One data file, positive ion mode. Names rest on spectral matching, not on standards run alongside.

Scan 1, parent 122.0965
msms = [(79.0564, 11), (80.0489, 5, "C5H6N+"), (87.9413, 4), (90.9473, 26), (100.9432, 3), (105.0704, 100, "C8H9+"), (106.0274, 4), (106.0731, 10), (108.9565, 4), (113.9624, 12), (115.9411, 7), (117.9575, 10), (122.0964, 14, "C8H12N+ (precursor)")]
Annotation?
Composition C8H12N+; not identified further. Likely class: Benzene and substituted derivatives. Estimated probability 0.98. Elutes at 10.5 min.

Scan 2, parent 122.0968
msms = [(80.0574, 7), (90.9490, 7), (97.0266, 12), (97.9969, 7), (99.9439, 7), (99.9568, 9), (103.0462, 9), (105.0706, 100, "C8H9+"), (106.0715, 14), (109.0145, 11), (111.9674, 8), (113.9617, 9), (117.9506, 7), (122.0987, 15)]
What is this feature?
Composition C8H12N+; not identified further. Estimated probability 0.99. Elutes at 12.6 min.

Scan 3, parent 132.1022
msms = [(80.9929, 5), (86.0960, 100, "C5H12N+"), (87.0971, 4), (90.9022, 4), (113.9642, 14), (132.1020, 21, "C6H14NO2+ (precursor)")]
Best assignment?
Likely formula C6H13NO2 ([M+H]+, ion C6H14NO2+). Likely class: Carboxylic acids and derivatives. Estimated probability 0.99. Elutes at 2.9 min.
Possible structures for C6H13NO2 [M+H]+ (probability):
- Leucine, CC(C)CC(N)C(=O)O, p=30%
- Isoleucine, CCC(C)C(N)C(=O)O, p=6%
- other, p=64%

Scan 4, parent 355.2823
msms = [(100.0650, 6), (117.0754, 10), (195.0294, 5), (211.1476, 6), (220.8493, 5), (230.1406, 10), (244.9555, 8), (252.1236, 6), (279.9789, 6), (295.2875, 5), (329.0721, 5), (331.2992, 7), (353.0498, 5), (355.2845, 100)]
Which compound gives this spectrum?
No confident match or formula. Elutes at 5.7 min.

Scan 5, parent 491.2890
msms = [(86.0990, 3), (129.1099, 3), (136.0762, 29, "C8H10NO+"), (217.1346, 3), (229.1114, 5), (229.1558, 100, "C11H21N2O3+"), (230.1563, 12), (235.1468, 19, "C18H19+"), (236.1535, 3), (243.0766, 3), (245.1167, 4, "C15H17O3+"), (258.0129, 3), (263.1428, 4), (343.1107, 3)]
What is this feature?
Likely formula C25H38N4O6 ([M+H]+, ion C25H39N4O6+). Estimated probability 0.93. Elutes at 2.5 min.
Possible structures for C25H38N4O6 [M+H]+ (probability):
- tyrosyl-l-valyl-l-prolyl-l-leucine, CC(C)CC(NC(=O)C1CCCN1C(=O)C(NC(=O)C(N)Cc1ccc(O)cc1)C(C)C)C(=O)O, p=46%
- CCC(C)C(NC(=O)C1CCCN1C(=O)C(NC(=O)C(N)Cc1ccc(O)cc1)C(C)C)C(=O)O (in silico), p=9%
- other, p=45%

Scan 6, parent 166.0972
msms = [(81.0424, 5), (107.0519, 4), (109.0770, 3), (120.0804, 17), (121.0851, 4), (124.0866, 100, "C6H10N3+"), (125.0701, 15, "C6H9N2O+"), (148.0855, 7), (166.0981, 81, "C8H12N3O+ (precursor)")]
What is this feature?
Likely formula C8H11N3O ([M+H]+, ion C8H12N3O+). Estimated probability 0.94. Elutes at 10.0 min.
Possible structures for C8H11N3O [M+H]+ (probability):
- N-(2,5-dimethylpyrimidin-4-yl)acetamide, CC(=O)Nc1nc(C)ncc1C (in silico), p=8%
- N-(4,6-dimethylpyrimidin-2-yl)acetamide, CC(=O)Nc1nc(C)cc(C)n1, p=3%
- other, p=89%

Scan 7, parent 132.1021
msms = [(85.9016, 4), (86.0581, 6), (86.0975, 100, "C5H12N+"), (90.9052, 9), (90.9472, 15), (132.1058, 10)]
Which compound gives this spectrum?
Likely formula C6H13NO2 ([M+H]+, ion C6H14NO2+). Likely class: Carboxylic acids and derivatives. Estimated probability 0.93. Elutes at 3.5 min.

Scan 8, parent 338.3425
msms = [(81.0701, 6, "C6H9+"), (83.0852, 15, "C6H11+"), (95.0857, 6, "C7H11+"), (97.1016, 11, "C7H13+"), (109.1014, 6, "C8H13+"), (111.1167, 11, "C8H15+"), (114.0918, 8, "C6H12NO+"), (121.1007, 6, "C9H13+"), (128.1064, 7, "C7H14NO+"), (135.1176, 6, "C10H15+"), (198.1871, 6), (303.3061, 15, "C22H39+"), (321.3168, 34, "C22H41O+"), (338.3421, 100, "C22H44NO+ (precursor)")]
Which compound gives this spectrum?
[M+H]+ of FA 22:1 amide, C22H43NO; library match, given at the level the spectrum supports. Elutes at 7.9 min.

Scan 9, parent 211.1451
msms = [(86.0975, 11, "C5H12N+"), (98.0601, 8, "C5H8NO+"), (132.0803, 5, "C9H10N+"), (154.0641, 4), (169.1000, 4), (183.1482, 6, "C10H19N2O+"), (193.0687, 6), (211.1443, 100, "C11H19N2O2+ (precursor)")]
Which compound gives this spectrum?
Composition C11H19N2O2+; not identified further. Estimated probability 0.94. Elutes at 7.7 min.

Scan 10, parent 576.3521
msms = [(86.0960, 11, "C5H12N+"), (110.0715, 53, "C5H8N3+"), (138.0677, 8, "C8H10O2+•"), (178.1347, 41, "C10H16N3+"), (183.1469, 24), (184.1572, 10), (211.1461, 30), (223.1563, 42, "C11H19N4O+"), (224.1585, 16), (251.1526, 57, "C14H21NO3+•"), (326.2124, 49, "C21H28NO2+"), (327.2115, 11), (461.2851, 21, "C23H37N6O4+"), (576.3531, 100, "C28H46N7O6+ (precursor)")]
Best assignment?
Likely formula C28H45N7O6 ([M+H]+, ion C28H46N7O6+). Likely class: Polypeptides. Estimated probability 0.96. Elutes at 2.5 min.
Possible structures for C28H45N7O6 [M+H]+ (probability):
- CC(C)CC(NC(=O)C1CCCN1C(=O)C(CC(C)C)NC(=O)C(N)Cc1cnc[nH]1)C(=O)N1CCCC1C(=O)O, p=13%
- CCC(C)C(NC(=O)C1CCCN1C(=O)C(NC(=O)C(N)Cc1cnc[nH]1)C(C)CC)C(=O)N1CCCC1C(=O)O (in silico), p=4%
- CCC(C)C(NC(=O)C(N)Cc1cnc[nH]1)C(=O)N1CCCC1C(=O)NC(CC(C)C)C(=O)N1CCCC1C(=O)O (in silico), p=3%
- other, p=80%

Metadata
Acquired on: maXis 4G
Study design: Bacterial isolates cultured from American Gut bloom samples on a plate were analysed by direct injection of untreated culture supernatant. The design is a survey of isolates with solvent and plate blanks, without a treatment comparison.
This injection: run type: blank; method: direct injection, maXis 4G
Project: AMG Bloom Attack untreated supernatant
Keywords: bloom, bacteria, cultures
MassIVE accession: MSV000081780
